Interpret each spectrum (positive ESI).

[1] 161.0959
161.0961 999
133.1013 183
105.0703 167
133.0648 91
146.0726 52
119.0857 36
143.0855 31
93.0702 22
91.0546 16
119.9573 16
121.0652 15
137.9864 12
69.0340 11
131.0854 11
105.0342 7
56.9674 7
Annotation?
Ion formula C11H13O+; adduct and structure open. RT 9.4 min.
Peak assignments: 69.0340: C4H5O+ (C7H8 lost) | 91.0546: C7H7+ (C4H6O lost) | 93.0702: C7H9+ (C4H4O lost) | 105.0342: C7H5O+ (C4H8 lost) | 105.0703: C8H9+ (C3H4O lost) | 119.0857: C9H11+ (C2H2O lost) | 121.0652: C8H9O+ (C3H4 lost) | 131.0854: C10H11+ (CH2O lost) | 133.0648: C9H9O+ (C2H4 lost) | 133.1013: C10H13+ (CO lost) | 143.0855: C11H11+ (H2O lost) | 146.0726: C10H10O+• | 161.0961: C11H13O+ (precursor)

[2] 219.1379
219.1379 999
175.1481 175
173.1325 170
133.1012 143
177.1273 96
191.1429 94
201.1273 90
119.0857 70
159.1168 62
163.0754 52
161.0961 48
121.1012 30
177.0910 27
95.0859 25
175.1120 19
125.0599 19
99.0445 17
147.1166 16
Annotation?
Ion formula C14H19O2+; adduct and structure open. RT 9.2 min.
Peak assignments: 95.0859: C7H11+ (C7H8O2 lost) | 99.0445: C5H7O2+ (C9H12 lost) | 119.0857: C9H11+ (C5H8O2 lost) | 121.1012: C9H13+ (C5H6O2 lost) | 125.0599: C7H9O2+ (C7H10 lost) | 133.1012: C10H13+ (C4H6O2 lost) | 147.1166: C11H15+ (C3H4O2 lost) | 159.1168: C12H15+ (C2H4O2 lost) | 161.0961: C11H13O+ (C3H6O lost) | 163.0754: C10H11O2+ (C4H8 lost) | 173.1325: C13H17+ (CH2O2 lost) | 175.1120: C12H15O+ (C2H4O lost) | 175.1481: C13H19+ (CO2 lost) | 177.0910: C11H13O2+ (C3H6 lost) | 177.1273: C12H17O+ (C2H2O lost) | 191.1429: C13H19O+ (CO lost) | 201.1273: C14H17O+ (H2O lost) | 219.1379: C14H19O2+ (precursor)

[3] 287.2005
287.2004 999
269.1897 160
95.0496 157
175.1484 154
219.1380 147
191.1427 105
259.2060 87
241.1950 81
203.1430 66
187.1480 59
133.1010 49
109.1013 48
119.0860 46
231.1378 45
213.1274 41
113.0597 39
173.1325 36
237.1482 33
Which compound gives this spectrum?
Ion formula C19H27O2+; adduct and structure open. RT 9.2 min.
Peak assignments: 95.0496: C6H7O+ (C13H20O lost) | 109.1013: C8H13+ (C11H14O2 lost) | 113.0597: C6H9O2+ (C13H18 lost) | 119.0860: C9H11+ (C10H16O2 lost) | 133.1010: C10H13+ (C9H14O2 lost) | 173.1325: C13H17+ (C6H10O2 lost) | 175.1484: C13H19+ (C6H8O2 lost) | 187.1480: C14H19+ (C5H8O2 lost) | 191.1427: C13H19O+ (C6H8O lost) | 203.1430: C14H19O+ (C5H8O lost) | 213.1274: C15H17O+ (C4H10O lost) | 219.1380: C14H19O2+ (C5H8 lost) | 231.1378: C15H19O2+ (C4H8 lost) | 241.1950: C18H25+ (CH2O2 lost) | 259.2060: C18H27O+ (CO lost) | 269.1897: C19H25O+ (H2O lost) | 287.2004: C19H27O2+ (precursor)

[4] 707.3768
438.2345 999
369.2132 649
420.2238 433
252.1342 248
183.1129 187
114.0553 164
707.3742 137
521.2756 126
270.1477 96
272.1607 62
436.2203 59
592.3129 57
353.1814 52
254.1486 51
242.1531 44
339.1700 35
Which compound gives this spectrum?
C37H51N6O8+; most likely C37H50N6O8 as [M+H]+. No structure assigned. Likely class: Peptidomimetics. RT 9.5 min.
Peak assignments: 114.0553: C5H8NO2+ | 183.1129: C9H15N2O2+ | 252.1342: C12H18N3O3+ | 272.1607: C12H22N3O4+ | 353.1814: C16H25N4O5+ | 369.2132: C17H29N4O5+ | 420.2238: C20H30N5O5+ | 436.2203: C20H30N5O6+ | 438.2345: C20H32N5O6+ | 521.2756: C29H37N4O5+ (C8H14N2O3 lost) | 592.3129: C32H42N5O6+ (C5H9NO2 lost) | 707.3742: C37H51N6O8+ (precursor)

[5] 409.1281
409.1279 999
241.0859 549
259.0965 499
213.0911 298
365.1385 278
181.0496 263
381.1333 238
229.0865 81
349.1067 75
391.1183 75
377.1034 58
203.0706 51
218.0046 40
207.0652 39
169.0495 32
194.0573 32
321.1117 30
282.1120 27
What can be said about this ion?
Ion formula C23H21O7+; adduct and structure open. RT 9.3 min.
Peak assignments: 169.0495: C8H9O4+ | 181.0496: C9H9O4+ | 203.0706: C12H11O3+ | 207.0652: C11H11O4+ | 213.0911: C14H13O2+ (C9H8O5 lost) | 229.0865: C14H13O3+ (C9H8O4 lost) | 241.0859: C15H13O3+ (C8H8O4 lost) | 259.0965: C15H15O4+ (C8H6O3 lost) | 321.1117: C20H17O4+ (C3H4O3 lost) | 349.1067: C21H17O5+ (C2H4O2 lost) | 365.1385: C22H21O5+ (CO2 lost) | 377.1034: C22H17O6+ (CH4O lost) | 381.1333: C22H21O6+ (CO lost) | 391.1183: C23H19O6+ (H2O lost) | 409.1279: C23H21O7+ (precursor)

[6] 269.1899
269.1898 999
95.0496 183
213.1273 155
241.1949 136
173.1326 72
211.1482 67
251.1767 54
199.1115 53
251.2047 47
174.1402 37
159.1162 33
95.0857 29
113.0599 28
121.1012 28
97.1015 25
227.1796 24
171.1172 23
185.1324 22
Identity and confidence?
Ion formula C19H25O+; adduct and structure open. RT 9.2 min.
Peak assignments: 95.0496: C6H7O+ (C13H18 lost) | 95.0857: C7H11+ (C12H14O lost) | 97.1015: C7H13+ (C12H12O lost) | 121.1012: C9H13+ (C10H12O lost) | 159.1162: C12H15+ (C7H10O lost) | 171.1172: C13H15+ (C6H10O lost) | 173.1326: C13H17+ (C6H8O lost) | 174.1402: C13H18+• | 185.1324: C14H17+ (C5H8O lost) | 199.1115: C14H15O+ (C5H10 lost) | 211.1482: C16H19+ (C3H6O lost) | 213.1273: C15H17O+ (C4H8 lost) | 227.1796: C17H23+ (C2H2O lost) | 241.1949: C18H25+ (CO lost) | 269.1898: C19H25O+ (precursor)

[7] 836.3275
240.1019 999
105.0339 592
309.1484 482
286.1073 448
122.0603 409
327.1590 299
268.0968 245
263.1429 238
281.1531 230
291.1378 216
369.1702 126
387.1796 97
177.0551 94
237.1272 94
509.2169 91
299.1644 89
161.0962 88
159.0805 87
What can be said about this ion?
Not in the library, but it fragments like Taxol (CC(=O)OC1=C2C(C)C(OC(=O)C(O)C(NC(=O)c3ccccc3)c3ccccc3)CC(O)(C(OC(=O)c3ccccc3)C3C4(OC(C)=O)COC4CC(O)C3(C)C1=O)C2(C)C) offset by -18.0106 = -H2O. That gives C47H50NO13+. Reads as water lost: an anhydro form, or an in-source dehydration ion of the same compound. The formula is firmer than the structure. RT 9.4 min.
Peak assignments: 105.0339: C7H5O+ | 122.0603: C7H8NO+ | 159.0805: C11H11O+ | 161.0962: C11H13O+ | 237.1272: C17H17O+ | 240.1019: C15H14NO2+ | 263.1429: C19H19O+ | 268.0968: C16H14NO3+ | 281.1531: C19H21O2+ | 286.1073: C16H16NO4+ | 291.1378: C20H19O2+ | 299.1644: C19H23O3+ | 309.1484: C20H21O3+ | 327.1590: C20H23O4+ | 369.1702: C22H25O5+ | 387.1796: C22H27O6+ | 509.2169: C29H33O8+

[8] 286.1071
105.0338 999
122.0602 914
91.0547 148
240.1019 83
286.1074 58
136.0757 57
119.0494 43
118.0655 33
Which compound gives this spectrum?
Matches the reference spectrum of N-Benzoyl-(2R,3S)-3-phenylisoserine. Formula C16H15NO4, ion [M+H]+, structure O=C(NC(c1ccccc1)C(O)C(=O)O)c1ccccc1. Possibly an in-source product of scan 7. RT 9.4 min.
Peak assignments: 91.0547: C7H7+ benzyl/tropylium | 105.0338: C7H5O+ benzoyl | 118.0655: C8H8N+ (C8H8O4 lost) | 119.0494: C8H7O+ (C8H9NO3 lost) | 122.0602: C7H8NO+ (C9H8O3 lost) | 136.0757: C8H10NO+ (C8H6O3 lost) | 240.1019: C15H14NO2+ (CH2O2 lost) | 286.1074: C16H16NO4+ (precursor)

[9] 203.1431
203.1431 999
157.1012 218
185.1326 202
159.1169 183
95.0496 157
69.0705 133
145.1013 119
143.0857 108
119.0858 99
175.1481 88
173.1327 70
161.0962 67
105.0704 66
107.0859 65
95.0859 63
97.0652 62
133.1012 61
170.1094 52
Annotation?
Ion formula C14H19O+; adduct and structure open. RT 9.6 min.
Peak assignments: 69.0705: C5H9+ (C9H10O lost) | 95.0496: C6H7O+ (C8H12 lost) | 95.0859: C7H11+ (C7H8O lost) | 97.0652: C6H9O+ (C8H10 lost) | 105.0704: C8H9+ (C6H10O lost) | 107.0859: C8H11+ (C6H8O lost) | 119.0858: C9H11+ (C5H8O lost) | 133.1012: C10H13+ (C4H6O lost) | 143.0857: C11H11+ (C3H8O lost) | 145.1013: C11H13+ (C3H6O lost) | 157.1012: C12H13+ (C2H6O lost) | 159.1169: C12H15+ (C2H4O lost) | 161.0962: C11H13O+ (C3H6 lost) | 170.1094: C13H14+• | 173.1327: C13H17+ (CH2O lost) | 175.1481: C13H19+ (CO lost) | 185.1326: C14H17+ (H2O lost) | 203.1431: C14H19O+ (precursor)

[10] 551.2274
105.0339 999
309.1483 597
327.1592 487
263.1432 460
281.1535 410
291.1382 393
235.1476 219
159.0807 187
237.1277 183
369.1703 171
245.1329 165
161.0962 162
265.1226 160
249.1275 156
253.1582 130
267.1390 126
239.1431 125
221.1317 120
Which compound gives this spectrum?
Ion formula C31H35O9+; adduct and structure open. RT 9.4 min.
Peak assignments: 105.0339: C7H5O+ | 159.0807: C11H11O+ | 161.0962: C11H13O+ | 235.1476: C18H19+ | 237.1277: C17H17O+ | 239.1431: C17H19O+ | 245.1329: C19H17+ | 249.1275: C18H17O+ | 253.1582: C18H21O+ | 263.1432: C19H19O+ | 265.1226: C18H17O2+ | 267.1390: C18H19O2+ | 281.1535: C19H21O2+ | 291.1382: C20H19O2+ | 309.1483: C20H21O3+ | 327.1592: C20H23O4+ | 369.1703: C22H25O5+ (C9H10O4 lost)
Possible structures (probability): 0.30 Baccatin III, CC(=O)OC1C(=O)C2(C)C(O)CC3OCC3(OC(C)=O)C2C(OC(=O)c2ccccc2)C2(O)CC(O)C(C)=C1C2(C)C as [M+H-2H2O]+ | 0.07 CC(=O)OC1C(=O)C2(C)C=CC3OCC3(OC(C)=O)C2C(OC(=O)c2ccccc2)C2(O)CC(O)C(C)=C1C2(C)C as [M+H-H2O]+ | 0.63 none of these

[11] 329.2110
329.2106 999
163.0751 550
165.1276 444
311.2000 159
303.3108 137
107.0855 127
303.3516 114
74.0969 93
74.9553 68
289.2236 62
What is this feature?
Ion formula C21H29O3+; adduct and structure open. RT 9.6 min.
Peak assignments: 107.0855: C8H11+ | 163.0751: C10H11O2+ (C11H18O lost) | 165.1276: C11H17O+ (C10H12O2 lost) | 311.2000: C21H27O2+ (H2O lost) | 329.2106: C21H29O3+ (precursor)
Possible structures for C21H28O3 [M+H]+ (probability): 0.04 CC12CCC3C(CCC4=CC(=O)CCC43C=CC=O)C1CCC2O | 0.04 CC(=O)Cc1cc(O)cc2c1C1CCC3(C)C(O)CCC3C1CC2 | 0.03 CC12CCC3c4ccc(OCCC=O)cc4CCC3C1CCC2O | 0.89 none of these

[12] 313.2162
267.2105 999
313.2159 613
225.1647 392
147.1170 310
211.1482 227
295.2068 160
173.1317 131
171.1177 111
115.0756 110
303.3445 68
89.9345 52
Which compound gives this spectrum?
Ion formula C21H29O2+; adduct and structure open. Likely class: Prenol lipids. RT 9.5 min.
Peak assignments: 115.0756: C6H11O2+ (C15H18 lost) | 147.1170: C11H15+ (C10H14O2 lost) | 171.1177: C13H15+ (C8H14O2 lost) | 211.1482: C16H19+ (C5H10O2 lost) | 225.1647: C17H21+ (C4H8O2 lost) | 267.2105: C20H27+ (CH2O2 lost) | 295.2068: C21H27O+ (H2O lost) | 313.2159: C21H29O2+ (precursor)

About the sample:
MS platform: Q Exactive HF
Preparation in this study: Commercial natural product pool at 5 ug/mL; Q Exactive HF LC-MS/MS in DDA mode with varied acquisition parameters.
Dose: 5 ug/mL
Method: DDA, NCE 20
Material: commercial natural products pool
Data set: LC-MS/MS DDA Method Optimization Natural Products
